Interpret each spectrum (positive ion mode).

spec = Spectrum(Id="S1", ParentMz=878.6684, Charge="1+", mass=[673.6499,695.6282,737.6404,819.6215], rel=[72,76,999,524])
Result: Level 3: PE 46:5 | C51H92NO8P | [M+H]+. tR 8.5 min.
Annotated peaks: 673.6499 C45H85O3+; 819.6215 C49H88O7P+ (C2H5NO lost)

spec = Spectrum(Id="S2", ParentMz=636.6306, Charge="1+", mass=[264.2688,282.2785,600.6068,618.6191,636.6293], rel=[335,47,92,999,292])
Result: Level 3: Cer 18:1;O2/23:0 | C41H81NO3 | [M+H]+. Double-bond positions are not determined. tR 8.6 min.
Annotated peaks: 264.2688 C18H34N+; 282.2785 C18H36NO+; 600.6068 C41H78NO+ (2 H2O lost); 618.6191 C41H80NO2+ (H2O lost); 636.6293 precursor

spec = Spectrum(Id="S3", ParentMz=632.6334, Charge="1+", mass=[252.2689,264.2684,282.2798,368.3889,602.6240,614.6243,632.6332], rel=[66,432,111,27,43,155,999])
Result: Composition C42H82NO2+; not identified further. Class: Sphingolipids. Estimated probability 1.00. tR 8.9 min.
Annotated peaks: 252.2689 C17H34N+; 264.2684 C18H34N+; 282.2798 C18H36NO+; 368.3889 C24H50NO+; 602.6240 C41H80NO+ (CH2O lost); 614.6243 C42H80NO+ (H2O lost); 632.6332 precursor

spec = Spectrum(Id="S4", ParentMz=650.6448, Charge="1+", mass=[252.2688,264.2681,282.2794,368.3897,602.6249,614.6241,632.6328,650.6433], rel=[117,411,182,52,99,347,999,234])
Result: Level 3: Cer 18:1;O2/24:0 | C42H83NO3 | [M+H]+. tR 8.9 min.
Annotated peaks: 252.2688 C17H34N+; 264.2681 C18H34N+; 282.2794 C18H36NO+; 368.3897 C24H50NO+; 602.6249 C41H80NO+ (CH4O2 lost); 614.6241 C42H80NO+ (2 H2O lost); 632.6328 C42H82NO2+ (H2O lost); 650.6433 precursor

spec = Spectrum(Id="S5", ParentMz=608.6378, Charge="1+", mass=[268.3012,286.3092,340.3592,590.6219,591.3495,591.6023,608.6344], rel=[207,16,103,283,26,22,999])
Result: Likely formula C40H81NO2 ([M+H]+, ion C40H82NO2+). Class: Fatty Acyls. Estimated probability 1.00. tR 8.9 min.
Ranked candidates for C40H81NO2 [M+H]+: N-[(2S,3R)-3-hydroxyoctadecan-2-yl]docosanamide, CCCCCCCCCCCCCCCCCCCCCC(=O)NC(C)C(O)CCCCCCCCCCCCCCC 30%; CCCCCCCCCCCCCCCCCCCCCC(=O)NC(CO)CCCCCCCCCCCCCCCC (in silico) 5%; other 65%
Annotated peaks: 268.3012 C18H38N+; 286.3092 C18H40NO+; 340.3592 C22H46NO+; 590.6219 C40H80NO+ (H2O lost); 608.6344 precursor

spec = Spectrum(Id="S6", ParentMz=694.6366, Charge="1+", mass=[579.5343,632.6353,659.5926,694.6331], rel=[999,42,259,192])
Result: Likely formula C43H80O5 ([M+NH4]+, ion C43H84NO5+). Class: Glycerolipids. Estimated probability 0.95. tR 8.9 min.
Annotated peaks: 579.5343 C37H71O4+ (C6H13NO lost); 632.6353 C42H82NO2+ (CH2O3 lost); 694.6331 precursor

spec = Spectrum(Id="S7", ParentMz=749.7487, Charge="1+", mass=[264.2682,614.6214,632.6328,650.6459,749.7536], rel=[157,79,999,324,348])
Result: [M+NH4]+ of Cer 48:2;O2, C48H93NO3. Estimated probability 0.91. tR 8.9 min.
Annotated peaks: 264.2682 C18H34N+; 632.6328 C42H82NO2+ (C6H15NO lost); 650.6459 C42H84NO3+ (C6H13N lost); 749.7536 precursor

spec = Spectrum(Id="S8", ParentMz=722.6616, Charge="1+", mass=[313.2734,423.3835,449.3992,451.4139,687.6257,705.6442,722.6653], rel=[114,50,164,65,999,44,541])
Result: Likely formula C45H84O5 ([M+NH4]+, ion C45H88NO5+). Class: Glycerolipids. Estimated probability 0.94. tR 9.3 min.
Annotated peaks: 313.2734 C19H37O3+; 423.3835 C27H51O3+; 449.3992 C29H53O3+; 451.4139 C29H55O3+; 687.6257 C45H83O4+ (H2O + NH3 lost); 722.6653 precursor

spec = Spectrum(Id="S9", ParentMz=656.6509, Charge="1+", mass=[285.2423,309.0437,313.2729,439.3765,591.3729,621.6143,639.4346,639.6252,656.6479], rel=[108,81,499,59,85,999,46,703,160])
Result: Ion formula probably C41H86NO4+. tR 9.6 min.
Annotated peaks: 285.2423 C17H33O3+; 313.2729 C19H37O3+; 621.6143 C41H81O3+ (H2O + NH3 lost); 639.6252 C41H83O4+ (NH3 lost); 656.6479 precursor

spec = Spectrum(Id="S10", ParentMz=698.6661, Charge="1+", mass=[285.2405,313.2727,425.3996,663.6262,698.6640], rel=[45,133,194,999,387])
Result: Ion formula probably C43H88NO5+. tR 9.6 min.
Annotated peaks: 313.2727 C19H37O3+; 425.3996 C27H53O3+; 663.6262 C43H83O4+ (H2O + NH3 lost); 698.6640 precursor

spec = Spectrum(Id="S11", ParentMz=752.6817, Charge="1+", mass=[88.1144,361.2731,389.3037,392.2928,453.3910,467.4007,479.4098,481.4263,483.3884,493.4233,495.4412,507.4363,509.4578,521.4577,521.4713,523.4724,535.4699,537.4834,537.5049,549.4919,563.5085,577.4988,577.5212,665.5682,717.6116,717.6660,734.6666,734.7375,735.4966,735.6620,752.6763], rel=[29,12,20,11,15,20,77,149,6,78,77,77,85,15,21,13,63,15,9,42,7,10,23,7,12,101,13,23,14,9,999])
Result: Composition C46H90NO6+; not identified further. Class: Glycerolipids. Estimated probability 1.00. tR 9.6 min.
Annotated peaks: 361.2731 C23H37O3+; 389.3037 C25H41O3+; 453.3910 C28H53O4+; 479.4098 C30H55O4+; 481.4263 C30H57O4+; 493.4233 C31H57O4+; 495.4412 C31H59O4+; 509.4578 C32H61O4+; 521.4577 C33H61O4+; 523.4724 C33H63O4+; 535.4699 C34H63O4+; 577.5212 C37H69O4+ (C9H21NO2 lost); 665.5682 C41H77O6+ (C5H13N lost); 717.6660 C46H87NO4+•; 734.6666 C46H88NO5+ (H2O lost); 752.6763 precursor

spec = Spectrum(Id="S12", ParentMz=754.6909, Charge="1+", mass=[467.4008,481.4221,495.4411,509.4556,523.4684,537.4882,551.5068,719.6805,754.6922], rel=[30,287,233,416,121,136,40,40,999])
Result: triacylglycerol; TG 43:0; C46H88O6; [M+NH4]+. tR 9.8 min.
Annotated peaks: 481.4221 C30H57O4+; 495.4411 C31H59O4+; 509.4556 C32H61O4+; 537.4882 C34H65O4+; 551.5068 C35H67O4+; 754.6922 precursor

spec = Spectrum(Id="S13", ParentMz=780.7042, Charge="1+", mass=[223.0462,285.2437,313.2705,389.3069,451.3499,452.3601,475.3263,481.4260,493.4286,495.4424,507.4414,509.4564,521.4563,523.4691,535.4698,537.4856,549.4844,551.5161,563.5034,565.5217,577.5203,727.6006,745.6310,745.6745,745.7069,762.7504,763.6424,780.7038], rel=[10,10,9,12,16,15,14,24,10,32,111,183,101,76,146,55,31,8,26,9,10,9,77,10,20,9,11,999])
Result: triacylglycerol; TG 45:1; C48H90O6; [M+NH4]+. tR 9.9 min.
Annotated peaks: 285.2437 C17H33O3+; 389.3069 C25H41O3+; 481.4260 C30H57O4+; 495.4424 C31H59O4+; 507.4414 C32H59O4+; 509.4564 C32H61O4+; 521.4563 C33H61O4+; 523.4691 C33H63O4+; 535.4698 C34H63O4+; 537.4856 C34H65O4+; 549.4844 C35H65O4+; 563.5034 C36H67O4+; 565.5217 C36H69O4+; 577.5203 C37H69O4+; 745.6745 C48H89O5+ (H2O + NH3 lost); 780.7038 precursor

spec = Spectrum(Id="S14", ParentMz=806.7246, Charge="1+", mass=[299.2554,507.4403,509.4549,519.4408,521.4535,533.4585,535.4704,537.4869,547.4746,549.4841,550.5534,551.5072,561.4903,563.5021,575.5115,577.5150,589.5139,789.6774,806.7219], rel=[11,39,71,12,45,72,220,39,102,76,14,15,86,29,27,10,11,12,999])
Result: Level 3: TG 47:2 | C50H92O6 | [M+NH4]+. Only the total of carbons and double bonds is known. tR 10.0 min.
Annotated peaks: 507.4403 C32H59O4+; 509.4549 C32H61O4+; 519.4408 C33H59O4+; 521.4535 C33H61O4+; 533.4585 C34H61O4+; 535.4704 C34H63O4+; 537.4869 C34H65O4+; 547.4746 C35H63O4+; 550.5534 C36H72NO2+; 561.4903 C36H65O4+; 563.5021 C36H67O4+; 806.7219 precursor

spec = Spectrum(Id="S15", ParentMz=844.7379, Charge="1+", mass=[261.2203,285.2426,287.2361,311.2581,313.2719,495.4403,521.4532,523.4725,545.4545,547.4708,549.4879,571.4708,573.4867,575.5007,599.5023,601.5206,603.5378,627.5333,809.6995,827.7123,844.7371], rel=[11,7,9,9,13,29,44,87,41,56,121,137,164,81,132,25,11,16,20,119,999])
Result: Level 3: TG 50:4 | C53H94O6 | [M+NH4]+. tR 10.0 min.
Annotated peaks: 261.2203 C18H29O+; 285.2426 C17H33O3+; 287.2361 C20H31O+; 311.2581 C19H35O3+; 313.2719 C19H37O3+; 495.4403 C31H59O4+; 521.4532 C33H61O4+; 523.4725 C33H63O4+; 545.4545 C35H61O4+; 547.4708 C35H63O4+; 549.4879 C35H65O4+; 571.4708 C37H63O4+; 573.4867 C37H65O4+; 575.5007 C37H67O4+; 599.5023 C39H67O4+; 601.5206 C39H69O4+; 603.5378 C39H71O4+; 627.5333 C41H71O4+; 809.6995 C53H93O5+ (H2O + NH3 lost); 827.7123 C53H95O6+ (NH3 lost); 844.7371 precursor

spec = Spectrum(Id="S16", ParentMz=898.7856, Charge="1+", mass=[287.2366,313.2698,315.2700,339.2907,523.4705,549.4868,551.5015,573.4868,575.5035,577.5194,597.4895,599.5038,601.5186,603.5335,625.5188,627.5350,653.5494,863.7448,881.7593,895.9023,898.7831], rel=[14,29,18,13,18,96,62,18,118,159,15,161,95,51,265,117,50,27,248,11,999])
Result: triacylglycerol; TG 54:5; C57H100O6; [M+NH4]+. Sum composition; the individual chains are not resolved. tR 10.3 min.
Annotated peaks: 287.2366 C20H31O+; 315.2700 C22H35O+; 339.2907 C21H39O3+; 523.4705 C33H63O4+; 549.4868 C35H65O4+; 551.5015 C35H67O4+; 573.4868 C37H65O4+; 575.5035 C37H67O4+; 577.5194 C37H69O4+; 597.4895 C39H65O4+; 599.5038 C39H67O4+; 601.5186 C39H69O4+; 603.5335 C39H71O4+; 625.5188 C41H69O4+; 627.5350 C41H71O4+; 653.5494 C43H73O4+; 863.7448 C57H99O5+ (H2O + NH3 lost); 881.7593 C57H101O6+ (NH3 lost); 898.7831 precursor

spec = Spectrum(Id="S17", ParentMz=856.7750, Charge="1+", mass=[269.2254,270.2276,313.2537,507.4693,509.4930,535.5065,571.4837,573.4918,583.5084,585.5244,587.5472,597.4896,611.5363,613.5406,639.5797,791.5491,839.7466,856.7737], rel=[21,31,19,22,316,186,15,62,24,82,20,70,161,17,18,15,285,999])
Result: Likely formula C55H98O5 ([M+NH4]+, ion C55H102NO5+). Estimated probability 0.94. tR 10.4 min.
Annotated peaks: 269.2254 C20H29+; 313.2537 C22H33O+; 509.4930 C33H65O3+; 535.5065 C35H67O3+; 583.5084 C39H67O3+; 585.5244 C39H69O3+; 611.5363 C41H71O3+; 839.7466 C55H99O5+ (NH3 lost); 856.7737 precursor

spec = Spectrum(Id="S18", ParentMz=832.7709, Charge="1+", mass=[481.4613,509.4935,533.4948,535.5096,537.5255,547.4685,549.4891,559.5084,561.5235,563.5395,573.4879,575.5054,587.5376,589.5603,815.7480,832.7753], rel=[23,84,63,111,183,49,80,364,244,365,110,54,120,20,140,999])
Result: Ion formula probably C53H102NO5+. tR 10.5 min.
Annotated peaks: 481.4613 C31H61O3+; 509.4935 C33H65O3+; 533.4948 C35H65O3+; 535.5096 C35H67O3+; 537.5255 C35H69O3+; 547.4685 C35H63O4+; 549.4891 C35H65O4+; 559.5084 C37H67O3+; 561.5235 C37H69O3+; 563.5395 C37H71O3+; 575.5054 C37H67O4+; 587.5376 C39H71O3+; 815.7480 C53H99O5+ (NH3 lost); 832.7753 precursor

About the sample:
Species: Homo sapiens
Genotype: ACADM knockdown (shACADM4)
Material: cultured cells
Strain: GSC 8-11
Project: Metabolomics Workbench ST000819 - GNPS - Looking for changes in lipid levels with knock out of ACADM (shACADM) (part II)
MassIVE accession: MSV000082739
